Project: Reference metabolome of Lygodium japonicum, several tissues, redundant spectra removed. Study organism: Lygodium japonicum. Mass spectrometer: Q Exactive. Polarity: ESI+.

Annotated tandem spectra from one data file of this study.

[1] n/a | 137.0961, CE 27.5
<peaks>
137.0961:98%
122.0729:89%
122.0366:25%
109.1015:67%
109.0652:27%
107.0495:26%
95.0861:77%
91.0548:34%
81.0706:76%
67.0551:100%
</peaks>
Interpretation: Ion formula C9H13O+; adduct and structure open. Estimated probability 1.00.
Structure candidates for C9H12O [M+H]+, most likely first: 4-Ethyl-2-methylphenol, CCc1ccc(O)c(C)c1 0.05; 2-Ethyl-6-methylphenol, CCc1cccc(C)c1O 0.04; Cc1ccc(C(C)O)cc1 0.04; 2-Ethyl-4-methylphenol, CCc1cc(C)ccc1O 0.03; something else 0.84
Peak assignments: m/z 137.0961 C9H13O+ precursor; m/z 122.0729 C8H10O+•; m/z 109.1015 C8H13+ (CO lost); m/z 109.0652 C7H9O+ (C2H4 lost); m/z 107.0495 C7H7O+ (C2H6 lost); m/z 95.0861 C7H11+ (C2H2O lost); m/z 91.0548 C7H7+ (C2H6O lost); m/z 81.0706 C6H9+ (C3H4O lost); m/z 67.0551 C5H7+ (C4H6O lost)

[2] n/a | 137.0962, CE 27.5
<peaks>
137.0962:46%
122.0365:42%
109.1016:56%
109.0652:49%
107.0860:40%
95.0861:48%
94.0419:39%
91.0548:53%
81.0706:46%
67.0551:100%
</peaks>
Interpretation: Ion formula C9H13O+; adduct and structure open. Estimated probability 1.00.
Peak assignments: m/z 137.0962 C9H13O+ precursor; m/z 109.1016 C8H13+ (CO lost); m/z 109.0652 C7H9O+ (C2H4 lost); m/z 107.0860 C8H11+ (CH2O lost); m/z 95.0861 C7H11+ (C2H2O lost); m/z 94.0419 C6H6O+•; m/z 91.0548 C7H7+ (C2H6O lost); m/z 81.0706 C6H9+ (C3H4O lost); m/z 67.0551 C5H7+ (C4H6O lost)

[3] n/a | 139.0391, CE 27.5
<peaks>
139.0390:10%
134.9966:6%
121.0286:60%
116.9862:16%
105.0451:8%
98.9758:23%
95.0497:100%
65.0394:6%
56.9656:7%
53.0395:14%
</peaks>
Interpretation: Ion C7H7O3+, likely [M+H]+ of C7H6O3; structure open. Estimated probability 0.99.
Structure candidates for C7H6O3 [M+H]+, most likely first: O=C1C=CC(=C(O)O)C=C1 (in silico) 0.11; 5-ethenylfuran-3-carboxylic acid, C=Cc1cc(C(=O)O)co1 0.05; 3-oxocyclohexa-1,5-diene-1-carboxylic acid, O=C1C=C(C(=O)O)C=CC1 (in silico) 0.04; something else 0.80
Peak assignments: m/z 139.0390 C7H7O3+ precursor; m/z 121.0286 C7H5O2+ (H2O lost); m/z 95.0497 C6H7O+ (CO2 lost); m/z 65.0394 C5H5+ (C2H2O3 lost); m/z 53.0395 C4H5+ (C3H2O3 lost)

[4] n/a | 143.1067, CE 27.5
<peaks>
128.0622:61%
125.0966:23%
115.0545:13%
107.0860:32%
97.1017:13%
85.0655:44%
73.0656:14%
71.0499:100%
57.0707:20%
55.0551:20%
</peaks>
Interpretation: Ion formula C8H15O2+; adduct and structure open. Estimated probability 1.00.
Peak assignments: m/z 125.0966 C8H13O+ (H2O lost); m/z 107.0860 C8H11+ (2 H2O lost); m/z 97.1017 C7H13+ (CH2O2 lost); m/z 85.0655 C5H9O+ (C3H6O lost); m/z 73.0656 C4H9O+ (C4H6O lost); m/z 71.0499 C4H7O+ (C4H8O lost); m/z 57.0707 C4H9+ (C4H6O2 lost); m/z 55.0551 C4H7+ (C4H8O2 lost)

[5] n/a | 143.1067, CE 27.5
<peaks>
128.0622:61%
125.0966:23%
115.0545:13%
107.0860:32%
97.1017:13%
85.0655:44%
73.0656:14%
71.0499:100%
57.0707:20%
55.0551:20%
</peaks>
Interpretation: Ion formula C8H15O2+; adduct and structure open. Estimated probability 1.00.
Peak assignments: m/z 125.0966 C8H13O+ (H2O lost); m/z 107.0860 C8H11+ (2 H2O lost); m/z 97.1017 C7H13+ (CH2O2 lost); m/z 85.0655 C5H9O+ (C3H6O lost); m/z 73.0656 C4H9O+ (C4H6O lost); m/z 71.0499 C4H7O+ (C4H8O lost); m/z 57.0707 C4H9+ (C4H6O2 lost); m/z 55.0551 C4H7+ (C4H8O2 lost)

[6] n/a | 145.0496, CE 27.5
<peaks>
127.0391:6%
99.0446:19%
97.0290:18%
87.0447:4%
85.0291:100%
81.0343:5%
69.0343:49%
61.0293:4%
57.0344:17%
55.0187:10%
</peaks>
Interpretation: Ion formula C6H9O4+; adduct and structure open. Estimated probability 1.00.
Peak assignments: m/z 127.0391 C6H7O3+ (H2O lost); m/z 99.0446 C5H7O2+ (CH2O2 lost); m/z 97.0290 C5H5O2+ (CH4O2 lost); m/z 85.0291 C4H5O2+ (C2H4O2 lost); m/z 81.0343 C5H5O+ (CH2O2 + H2O lost); m/z 69.0343 C4H5O+ (C2H4O3 lost); m/z 57.0344 C3H5O+ (C3H4O3 lost); m/z 55.0187 C3H3O+ (C3H6O3 lost)

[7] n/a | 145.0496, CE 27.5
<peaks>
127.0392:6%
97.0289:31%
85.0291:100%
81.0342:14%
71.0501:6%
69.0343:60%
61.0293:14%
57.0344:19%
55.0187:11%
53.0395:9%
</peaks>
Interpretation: Ion formula C6H9O4+; adduct and structure open. Estimated probability 1.00.
Peak assignments: m/z 127.0392 C6H7O3+ (H2O lost); m/z 97.0289 C5H5O2+ (CH4O2 lost); m/z 85.0291 C4H5O2+ (C2H4O2 lost); m/z 81.0342 C5H5O+ (CH2O2 + H2O lost); m/z 71.0501 C4H7O+ (C2H2O3 lost); m/z 69.0343 C4H5O+ (C2H4O3 lost); m/z 61.0293 C2H5O2+ (C4H4O2 lost); m/z 57.0344 C3H5O+ (C3H4O3 lost); m/z 55.0187 C3H3O+ (C3H6O3 lost); m/z 53.0395 C4H5+ (C2H4O4 lost)

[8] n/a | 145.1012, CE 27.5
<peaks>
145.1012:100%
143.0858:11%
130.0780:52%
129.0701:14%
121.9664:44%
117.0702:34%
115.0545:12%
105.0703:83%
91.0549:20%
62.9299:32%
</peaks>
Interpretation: Ion formula C11H13+; adduct and structure open. Estimated probability 0.99.
Peak assignments: m/z 145.1012 C11H13+ precursor; m/z 130.0780 C10H10+•; m/z 129.0701 C10H9+ (CH4 lost); m/z 117.0702 C9H9+ (C2H4 lost); m/z 115.0545 C9H7+ (C2H6 lost); m/z 105.0703 C8H9+ (C3H4 lost); m/z 91.0549 C7H7+ (C4H6 lost)

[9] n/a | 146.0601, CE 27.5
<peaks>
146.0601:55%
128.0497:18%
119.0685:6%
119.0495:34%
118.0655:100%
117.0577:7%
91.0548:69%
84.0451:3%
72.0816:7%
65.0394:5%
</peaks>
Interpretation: Ion formula C9H8NO+; adduct and structure open. Estimated probability 1.00.
Peak assignments: m/z 146.0601 C9H8NO+ precursor; m/z 128.0497 C9H6N+ (H2O lost); m/z 119.0495 C8H7O+ (HCN lost); m/z 118.0655 C8H8N+ (CO lost); m/z 91.0548 C7H7+ (C2HNO lost); m/z 65.0394 C5H5+ (C4H3NO lost)

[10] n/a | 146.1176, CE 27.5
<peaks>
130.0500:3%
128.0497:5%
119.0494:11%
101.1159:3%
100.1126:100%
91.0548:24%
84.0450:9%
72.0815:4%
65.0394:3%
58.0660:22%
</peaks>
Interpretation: Ion formula C7H16NO2+; adduct and structure open. Likely class: Carboxylic acids and derivatives. Estimated probability 1.00.
Peak assignments: m/z 100.1126 C6H14N+ (CH2O2 lost); m/z 84.0450 C4H6NO+ (C3H10O lost); m/z 58.0660 C3H8N+ (C4H8O2 lost)

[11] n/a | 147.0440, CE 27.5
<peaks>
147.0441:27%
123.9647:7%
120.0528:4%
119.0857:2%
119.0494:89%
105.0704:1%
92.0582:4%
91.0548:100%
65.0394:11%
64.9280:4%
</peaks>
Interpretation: Ion formula C9H7O2+; adduct and structure open. Estimated probability 1.00.
Peak assignments: m/z 147.0441 C9H7O2+ precursor; m/z 119.0494 C8H7O+ (CO lost); m/z 91.0548 C7H7+ (C2O2 lost); m/z 65.0394 C5H5+ (C4H2O2 lost)

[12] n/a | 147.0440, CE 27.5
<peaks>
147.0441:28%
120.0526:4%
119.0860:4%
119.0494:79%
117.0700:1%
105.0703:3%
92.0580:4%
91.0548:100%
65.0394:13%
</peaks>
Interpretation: Ion formula C9H7O2+; adduct and structure open. Estimated probability 1.00.
Peak assignments: m/z 147.0441 C9H7O2+ precursor; m/z 119.0494 C8H7O+ (CO lost); m/z 91.0548 C7H7+ (C2O2 lost); m/z 65.0394 C5H5+ (C4H2O2 lost)

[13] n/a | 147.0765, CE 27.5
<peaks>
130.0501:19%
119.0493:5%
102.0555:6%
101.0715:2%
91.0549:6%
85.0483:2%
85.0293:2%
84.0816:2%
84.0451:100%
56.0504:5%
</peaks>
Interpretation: [M+H]+, C5H10N2O3, O=C(O)C(N)CCC(=N)O, Glutamine [level 2].
Peak assignments: m/z 130.0501 C5H8NO3+ (NH3 lost); m/z 102.0555 C4H8NO2+ (CH3NO lost); m/z 101.0715 C4H9N2O+ (CH2O2 lost); m/z 85.0293 C4H5O2+ (CH6N2O lost); m/z 84.0451 C4H6NO+ (CH5NO2 lost); m/z 56.0504 C3H6N+ (C2H5NO3 lost)

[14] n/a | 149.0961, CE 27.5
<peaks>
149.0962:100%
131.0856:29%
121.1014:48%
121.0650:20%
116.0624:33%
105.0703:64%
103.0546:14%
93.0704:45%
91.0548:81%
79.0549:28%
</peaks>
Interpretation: Ion formula C10H13O+; adduct and structure open. Estimated probability 1.00.
Peak assignments: m/z 149.0962 C10H13O+ precursor; m/z 131.0856 C10H11+ (H2O lost); m/z 121.1014 C9H13+ (CO lost); m/z 121.0650 C8H9O+ (C2H4 lost); m/z 116.0624 C9H8+•; m/z 105.0703 C8H9+ (C2H4O lost); m/z 103.0546 C8H7+ (C2H6O lost); m/z 93.0704 C7H9+ (C3H4O lost); m/z 91.0548 C7H7+ (C3H6O lost); m/z 79.0549 C6H7+ (C4H6O lost)

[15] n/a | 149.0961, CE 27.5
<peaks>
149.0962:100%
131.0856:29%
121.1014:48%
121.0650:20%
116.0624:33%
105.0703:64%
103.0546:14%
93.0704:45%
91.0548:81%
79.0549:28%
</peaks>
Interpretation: Ion formula C10H13O+; adduct and structure open. Estimated probability 1.00.
Peak assignments: m/z 149.0962 C10H13O+ precursor; m/z 131.0856 C10H11+ (H2O lost); m/z 121.1014 C9H13+ (CO lost); m/z 121.0650 C8H9O+ (C2H4 lost); m/z 116.0624 C9H8+•; m/z 105.0703 C8H9+ (C2H4O lost); m/z 103.0546 C8H7+ (C2H6O lost); m/z 93.0704 C7H9+ (C3H4O lost); m/z 91.0548 C7H7+ (C3H6O lost); m/z 79.0549 C6H7+ (C4H6O lost)

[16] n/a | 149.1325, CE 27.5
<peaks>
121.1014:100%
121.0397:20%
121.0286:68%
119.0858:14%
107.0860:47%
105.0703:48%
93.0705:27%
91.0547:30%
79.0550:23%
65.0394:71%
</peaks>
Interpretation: Ion formula C11H17+; adduct and structure open. Estimated probability 1.00.
Peak assignments: m/z 121.1014 C9H13+ (C2H4 lost); m/z 119.0858 C9H11+ (C2H6 lost); m/z 107.0860 C8H11+ (C3H6 lost); m/z 105.0703 C8H9+ (C3H8 lost); m/z 93.0705 C7H9+ (C4H8 lost); m/z 91.0547 C7H7+ (C4H10 lost); m/z 79.0550 C6H7+ (C5H10 lost); m/z 65.0394 C5H5+ (C6H12 lost)

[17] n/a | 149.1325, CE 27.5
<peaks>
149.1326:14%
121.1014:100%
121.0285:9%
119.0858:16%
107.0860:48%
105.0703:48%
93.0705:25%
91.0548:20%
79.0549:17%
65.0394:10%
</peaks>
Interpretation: Ion formula C11H17+; adduct and structure open. Estimated probability 1.00.
Peak assignments: m/z 149.1326 C11H17+ precursor; m/z 121.1014 C9H13+ (C2H4 lost); m/z 119.0858 C9H11+ (C2H6 lost); m/z 107.0860 C8H11+ (C3H6 lost); m/z 105.0703 C8H9+ (C3H8 lost); m/z 93.0705 C7H9+ (C4H8 lost); m/z 91.0548 C7H7+ (C4H10 lost); m/z 79.0549 C6H7+ (C5H10 lost); m/z 65.0394 C5H5+ (C6H12 lost)

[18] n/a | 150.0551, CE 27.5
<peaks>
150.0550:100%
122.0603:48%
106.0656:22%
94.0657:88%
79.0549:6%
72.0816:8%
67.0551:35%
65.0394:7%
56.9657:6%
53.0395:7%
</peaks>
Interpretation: C8H9NO3, seen as [M+H-H2O]+. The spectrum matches Pyridoxal, Cc1ncc(CO)c(C=O)c1O (MSI level 2). Isomers are not excluded.
Peak assignments: m/z 150.0550 C8H8NO2+ precursor; m/z 122.0603 C7H8NO+ (CO lost); m/z 106.0656 C7H8N+ (CO2 lost); m/z 94.0657 C6H8N+ (C2O2 lost); m/z 79.0549 C6H7+ (C2HNO2 lost); m/z 67.0551 C5H7+ (C3HNO2 lost); m/z 65.0394 C5H5+ (C3H3NO2 lost); m/z 53.0395 C4H5+ (C4H3NO2 lost)

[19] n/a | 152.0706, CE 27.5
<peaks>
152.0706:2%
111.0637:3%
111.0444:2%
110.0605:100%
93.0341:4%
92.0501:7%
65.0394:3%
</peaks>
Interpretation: Putatively Acetaminophen (C8H9NO2, [M+H]+): C(C)(=O)Nc1ccc(O)cc1 The spectrum does not separate it from 3-Acetamidophenol (CC(=O)Nc1cccc(O)c1). Belongs to Phenols.
Peak assignments: m/z 152.0706 C8H10NO2+ precursor; m/z 111.0444 C6H7O2+ (C2H3N lost); m/z 110.0605 C6H8NO+ (C2H2O lost); m/z 93.0341 C6H5O+ (C2H5NO lost); m/z 92.0501 C6H6N+ (C2H4O2 lost); m/z 65.0394 C5H5+ (C3H5NO2 lost)

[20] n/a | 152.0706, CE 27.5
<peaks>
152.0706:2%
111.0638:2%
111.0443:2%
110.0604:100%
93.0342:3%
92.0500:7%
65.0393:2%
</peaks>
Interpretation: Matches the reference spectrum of Acetaminophen. Formula C8H9NO2, ion [M+H]+, structure c1cc(O)ccc1NC(C)=O. Could also be 3-Acetamidophenol (CC(=O)Nc1cccc(O)c1).
Peak assignments: m/z 152.0706 C8H10NO2+ precursor; m/z 111.0443 C6H7O2+ (C2H3N lost); m/z 110.0604 C6H8NO+ (C2H2O lost); m/z 93.0342 C6H5O+ (C2H5NO lost); m/z 92.0500 C6H6N+ (C2H4O2 lost); m/z 65.0393 C5H5+ (C3H5NO2 lost)

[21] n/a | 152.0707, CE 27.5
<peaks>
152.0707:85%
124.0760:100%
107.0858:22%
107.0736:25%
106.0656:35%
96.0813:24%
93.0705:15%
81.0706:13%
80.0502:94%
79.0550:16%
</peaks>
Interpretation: Ion formula C8H10NO2+; adduct and structure open. Estimated probability 0.99.
Structure candidates for C8H11NO3 [M+H-H2O]+, most likely first: 1-(2-hydroxyethyl)-5-(hydroxymethyl)pyrrole-2-carbaldehyde, O=Cc1ccc(CO)n1CCO 0.31; 2-[2-(hydroxymethyl)pyrrol-1-yl]propanoic acid, CC(C(=O)O)n1cccc1CO 0.03; something else 0.66
Peak assignments: m/z 152.0707 C8H10NO2+ precursor; m/z 124.0760 C7H10NO+ (CO lost); m/z 107.0736 C7H9N+•; m/z 106.0656 C7H8N+ (CH2O2 lost); m/z 96.0813 C6H10N+ (C2O2 lost); m/z 93.0705 C7H9+ (CHNO2 lost); m/z 81.0706 C6H9+ (C2HNO2 lost); m/z 80.0502 C5H6N+ (C3H4O2 lost); m/z 79.0550 C6H7+ (C2H3NO2 lost)

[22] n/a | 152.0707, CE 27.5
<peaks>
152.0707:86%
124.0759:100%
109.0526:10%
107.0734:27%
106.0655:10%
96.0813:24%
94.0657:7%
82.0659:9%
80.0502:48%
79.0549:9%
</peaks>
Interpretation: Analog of Isonicotinic acid (O=C(O)c1ccncc1); mass difference +28.0313, +C2H4. That gives C8H9NO2 ([M+H]+). The link is tentative.
Peak assignments: m/z 152.0707 C8H10NO2+ precursor; m/z 124.0759 C7H10NO+ (CO lost); m/z 107.0734 C7H9N+•; m/z 106.0655 C7H8N+ (CH2O2 lost); m/z 96.0813 C6H10N+ (C2O2 lost); m/z 80.0502 C5H6N+ (C3H4O2 lost); m/z 79.0549 C6H7+ (C2H3NO2 lost)

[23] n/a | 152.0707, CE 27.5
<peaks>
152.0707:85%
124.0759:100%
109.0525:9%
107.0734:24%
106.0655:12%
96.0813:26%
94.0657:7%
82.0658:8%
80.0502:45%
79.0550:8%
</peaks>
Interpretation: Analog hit: Isonicotinic acid | O=C(O)c1ccncc1 | [M+H]+ | delta +28.0313 | +C2H4. Ion C8H10NO2+, neutral C8H9NO2. Treat the relationship as a lead only.
Peak assignments: m/z 152.0707 C8H10NO2+ precursor; m/z 124.0759 C7H10NO+ (CO lost); m/z 107.0734 C7H9N+•; m/z 106.0655 C7H8N+ (CH2O2 lost); m/z 96.0813 C6H10N+ (C2O2 lost); m/z 80.0502 C5H6N+ (C3H4O2 lost); m/z 79.0550 C6H7+ (C2H3NO2 lost)

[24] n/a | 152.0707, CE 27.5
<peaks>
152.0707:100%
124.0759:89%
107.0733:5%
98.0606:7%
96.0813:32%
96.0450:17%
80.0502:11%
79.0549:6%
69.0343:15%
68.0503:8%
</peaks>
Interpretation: Ion formula C8H10NO2+; adduct and structure open. Estimated probability 0.99.
Peak assignments: m/z 152.0707 C8H10NO2+ precursor; m/z 124.0759 C7H10NO+ (CO lost); m/z 98.0606 C5H8NO+ (C3H2O lost); m/z 96.0813 C6H10N+ (C2O2 lost); m/z 96.0450 C5H6NO+ (C3H4O lost); m/z 80.0502 C5H6N+ (C3H4O2 lost); m/z 79.0549 C6H7+ (C2H3NO2 lost); m/z 69.0343 C4H5O+ (C4H5NO lost); m/z 68.0503 C4H6N+ (C4H4O2 lost)

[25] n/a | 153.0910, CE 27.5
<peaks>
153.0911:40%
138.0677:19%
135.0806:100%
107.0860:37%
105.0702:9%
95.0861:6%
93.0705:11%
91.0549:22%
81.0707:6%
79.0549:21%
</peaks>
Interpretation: Ion formula C9H13O2+; adduct and structure open. Estimated probability 1.00.
Peak assignments: m/z 153.0911 C9H13O2+ precursor; m/z 138.0677 C8H10O2+•; m/z 135.0806 C9H11O+ (H2O lost); m/z 107.0860 C8H11+ (CH2O2 lost); m/z 105.0702 C8H9+ (CH4O2 lost); m/z 95.0861 C7H11+ (C2H2O2 lost); m/z 93.0705 C7H9+ (C2H4O2 lost); m/z 91.0549 C7H7+ (C2H6O2 lost); m/z 81.0707 C6H9+ (C3H4O2 lost); m/z 79.0549 C6H7+ (C3H6O2 lost)

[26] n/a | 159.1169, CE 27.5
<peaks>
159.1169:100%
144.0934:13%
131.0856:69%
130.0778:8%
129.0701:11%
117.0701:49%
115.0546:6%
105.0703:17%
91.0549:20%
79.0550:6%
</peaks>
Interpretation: Ion formula C12H15+; adduct and structure open. Estimated probability 1.00.
Peak assignments: m/z 159.1169 C12H15+ precursor; m/z 144.0934 C11H12+•; m/z 131.0856 C10H11+ (C2H4 lost); m/z 130.0778 C10H10+•; m/z 129.0701 C10H9+ (C2H6 lost); m/z 117.0701 C9H9+ (C3H6 lost); m/z 115.0546 C9H7+ (C3H8 lost); m/z 105.0703 C8H9+ (C4H6 lost); m/z 91.0549 C7H7+ (C5H8 lost); m/z 79.0550 C6H7+ (C6H8 lost)

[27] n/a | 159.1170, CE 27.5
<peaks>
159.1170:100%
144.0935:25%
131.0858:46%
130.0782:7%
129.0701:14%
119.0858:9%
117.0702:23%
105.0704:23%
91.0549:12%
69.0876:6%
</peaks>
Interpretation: Ion formula C12H15+; adduct and structure open. Estimated probability 1.00.
Peak assignments: m/z 159.1170 C12H15+ precursor; m/z 144.0935 C11H12+•; m/z 131.0858 C10H11+ (C2H4 lost); m/z 130.0782 C10H10+•; m/z 129.0701 C10H9+ (C2H6 lost); m/z 119.0858 C9H11+ (C3H4 lost); m/z 117.0702 C9H9+ (C3H6 lost); m/z 105.0704 C8H9+ (C4H6 lost); m/z 91.0549 C7H7+ (C5H8 lost)

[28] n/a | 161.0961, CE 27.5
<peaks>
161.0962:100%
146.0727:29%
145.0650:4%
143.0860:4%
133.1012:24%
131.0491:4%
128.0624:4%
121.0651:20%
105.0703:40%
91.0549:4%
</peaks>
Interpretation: Ion formula C11H13O+; adduct and structure open. Estimated probability 1.00.
Structure candidates, most likely first: 2,8-dimethyl-3,4-dihydro-2H-chromen-4-ol, Cc1cccc2c1OC(C)CC2O as [M+H-H2O]+ 0.04; 2,6-dimethyl-2H-chromene, Cc1ccc2c(c1)C=CC(C)O2 as [M+H]+ 0.03; 2,7-dimethyl-2H-chromene, Cc1ccc2c(c1)OC(C)C=C2 as [M+H]+ 0.03; Cc1ccc2c(c1)C(O)C(C)CO2 as [M+H-H2O]+ (in silico) 0.03; something else 0.87
Peak assignments: m/z 161.0962 C11H13O+ precursor; m/z 146.0727 C10H10O+•; m/z 145.0650 C10H9O+ (CH4 lost); m/z 143.0860 C11H11+ (H2O lost); m/z 133.1012 C10H13+ (CO lost); m/z 131.0491 C9H7O+ (C2H6 lost); m/z 121.0651 C8H9O+ (C3H4 lost); m/z 105.0703 C8H9+ (C3H4O lost); m/z 91.0549 C7H7+ (C4H6O lost)

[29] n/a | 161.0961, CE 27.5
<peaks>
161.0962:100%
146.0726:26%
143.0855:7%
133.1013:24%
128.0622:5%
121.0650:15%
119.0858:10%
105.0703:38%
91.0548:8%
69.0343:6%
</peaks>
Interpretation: Ion formula C11H13O+; adduct and structure open. Estimated probability 1.00.
Structure candidates, most likely first: 2,8-dimethyl-3,4-dihydro-2H-chromen-4-ol, Cc1cccc2c1OC(C)CC2O as [M+H-H2O]+ 0.04; 2,6-dimethyl-2H-chromene, Cc1ccc2c(c1)C=CC(C)O2 as [M+H]+ 0.03; 2,7-dimethyl-2H-chromene, Cc1ccc2c(c1)OC(C)C=C2 as [M+H]+ 0.03; Cc1ccc2c(c1)C(O)C(C)CO2 as [M+H-H2O]+ (in silico) 0.03; something else 0.87
Peak assignments: m/z 161.0962 C11H13O+ precursor; m/z 146.0726 C10H10O+•; m/z 143.0855 C11H11+ (H2O lost); m/z 133.1013 C10H13+ (CO lost); m/z 128.0622 C10H8+•; m/z 121.0650 C8H9O+ (C3H4 lost); m/z 119.0858 C9H11+ (C2H2O lost); m/z 105.0703 C8H9+ (C3H4O lost); m/z 91.0548 C7H7+ (C4H6O lost); m/z 69.0343 C4H5O+ (C7H8 lost)

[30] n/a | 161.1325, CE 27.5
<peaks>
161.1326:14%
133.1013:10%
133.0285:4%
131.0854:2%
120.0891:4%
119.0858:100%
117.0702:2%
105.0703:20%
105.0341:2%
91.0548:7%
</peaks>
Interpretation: Ion formula C12H17+; adduct and structure open. Estimated probability 1.00.
Peak assignments: m/z 161.1326 C12H17+ precursor; m/z 133.1013 C10H13+ (C2H4 lost); m/z 119.0858 C9H11+ (C3H6 lost); m/z 105.0703 C8H9+ (C4H8 lost); m/z 91.0548 C7H7+ (C5H10 lost)

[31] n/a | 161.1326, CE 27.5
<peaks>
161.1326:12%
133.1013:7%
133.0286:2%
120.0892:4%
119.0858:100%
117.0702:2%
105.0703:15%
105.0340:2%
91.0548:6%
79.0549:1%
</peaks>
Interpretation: Ion formula C12H17+; adduct and structure open. Estimated probability 1.00.
Peak assignments: m/z 161.1326 C12H17+ precursor; m/z 133.1013 C10H13+ (C2H4 lost); m/z 119.0858 C9H11+ (C3H6 lost); m/z 105.0703 C8H9+ (C4H8 lost); m/z 91.0548 C7H7+ (C5H10 lost)

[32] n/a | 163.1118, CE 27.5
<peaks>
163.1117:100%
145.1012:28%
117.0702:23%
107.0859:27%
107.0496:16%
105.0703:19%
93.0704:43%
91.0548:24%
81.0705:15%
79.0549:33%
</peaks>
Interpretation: Ion formula C11H15O+; adduct and structure open. Estimated probability 1.00.
Peak assignments: m/z 163.1117 C11H15O+ precursor; m/z 145.1012 C11H13+ (H2O lost); m/z 117.0702 C9H9+ (C2H6O lost); m/z 107.0859 C8H11+ (C3H4O lost); m/z 107.0496 C7H7O+ (C4H8 lost); m/z 105.0703 C8H9+ (C3H6O lost); m/z 93.0704 C7H9+ (C4H6O lost); m/z 91.0548 C7H7+ (C4H8O lost); m/z 81.0705 C6H9+ (C5H6O lost); m/z 79.0549 C6H7+ (C5H8O lost)

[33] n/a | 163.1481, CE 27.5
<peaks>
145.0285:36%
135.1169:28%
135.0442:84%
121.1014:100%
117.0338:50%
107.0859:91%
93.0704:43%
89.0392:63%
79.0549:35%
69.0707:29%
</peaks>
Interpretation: Ion formula C12H19+; adduct and structure open. Estimated probability 1.00.
Peak assignments: m/z 135.1169 C10H15+ (C2H4 lost); m/z 121.1014 C9H13+ (C3H6 lost); m/z 107.0859 C8H11+ (C4H8 lost); m/z 93.0704 C7H9+ (C5H10 lost); m/z 79.0549 C6H7+ (C6H12 lost); m/z 69.0707 C5H9+ (C7H10 lost)

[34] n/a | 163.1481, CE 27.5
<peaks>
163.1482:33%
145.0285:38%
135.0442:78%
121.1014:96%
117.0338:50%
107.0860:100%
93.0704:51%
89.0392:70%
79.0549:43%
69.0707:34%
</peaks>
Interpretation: Ion formula C12H19+; adduct and structure open. Estimated probability 1.00.
Peak assignments: m/z 163.1482 C12H19+ precursor; m/z 121.1014 C9H13+ (C3H6 lost); m/z 107.0860 C8H11+ (C4H8 lost); m/z 93.0704 C7H9+ (C5H10 lost); m/z 79.0549 C6H7+ (C6H12 lost); m/z 69.0707 C5H9+ (C7H10 lost)

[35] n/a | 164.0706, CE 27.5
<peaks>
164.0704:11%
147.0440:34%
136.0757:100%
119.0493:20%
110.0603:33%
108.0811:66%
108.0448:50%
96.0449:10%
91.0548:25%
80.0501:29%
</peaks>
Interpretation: Ion formula C9H10NO2+; adduct and structure open. Estimated probability 0.97.
Peak assignments: m/z 164.0704 C9H10NO2+ precursor; m/z 147.0440 C9H7O2+ (NH3 lost); m/z 136.0757 C8H10NO+ (CO lost); m/z 119.0493 C8H7O+ (CH3NO lost); m/z 110.0603 C6H8NO+ (C3H2O lost); m/z 108.0811 C7H10N+ (C2O2 lost); m/z 108.0448 C6H6NO+ (C3H4O lost); m/z 96.0449 C5H6NO+ (C4H4O lost); m/z 91.0548 C7H7+ (C2H3NO2 lost); m/z 80.0501 C5H6N+ (C4H4O2 lost)

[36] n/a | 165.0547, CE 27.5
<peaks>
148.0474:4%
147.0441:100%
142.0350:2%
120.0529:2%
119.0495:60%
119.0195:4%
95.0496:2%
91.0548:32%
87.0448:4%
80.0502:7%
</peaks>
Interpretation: p-coumaric acid, C9H8O3, [M+H]+, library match (level 2). SMILES C(=O)(O)C=Cc1ccc(O)cc1 The spectrum does not separate it from 3-hydroxycinnamic acid (O=C(O)C=Cc1cccc(O)c1).
Peak assignments: m/z 147.0441 C9H7O2+ (H2O lost); m/z 119.0495 C8H7O+ (CH2O2 lost); m/z 95.0496 C6H7O+ (C3H2O2 lost); m/z 91.0548 C7H7+ (C2H2O3 lost)

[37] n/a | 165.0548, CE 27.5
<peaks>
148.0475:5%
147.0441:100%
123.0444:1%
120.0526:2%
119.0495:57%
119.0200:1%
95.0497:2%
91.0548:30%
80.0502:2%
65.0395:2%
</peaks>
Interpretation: Neutral formula C9H8O3 ([M+H]+); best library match p-coumaric acid, SMILES c1cc(O)ccc1C=CC(=O)O. The spectrum does not separate it from 3-hydroxycinnamic acid (O=C(O)C=Cc1cccc(O)c1).
Peak assignments: m/z 147.0441 C9H7O2+ (H2O lost); m/z 123.0444 C7H7O2+ (C2H2O lost); m/z 119.0495 C8H7O+ (CH2O2 lost); m/z 95.0497 C6H7O+ (C3H2O2 lost); m/z 91.0548 C7H7+ (C2H2O3 lost); m/z 65.0395 C5H5+

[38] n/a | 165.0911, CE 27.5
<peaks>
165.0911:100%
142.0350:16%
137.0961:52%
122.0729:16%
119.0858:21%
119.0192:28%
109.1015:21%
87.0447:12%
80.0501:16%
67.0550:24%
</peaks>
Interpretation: Ion formula C10H13O2+; adduct and structure open. Estimated probability 1.00.
Peak assignments: m/z 165.0911 C10H13O2+ precursor; m/z 137.0961 C9H13O+ (CO lost); m/z 122.0729 C8H10O+•; m/z 119.0858 C9H11+ (CH2O2 lost); m/z 109.1015 C8H13+ (C2O2 lost); m/z 87.0447 C4H7O2+ (C6H6 lost); m/z 67.0550 C5H7+ (C5H6O2 lost)
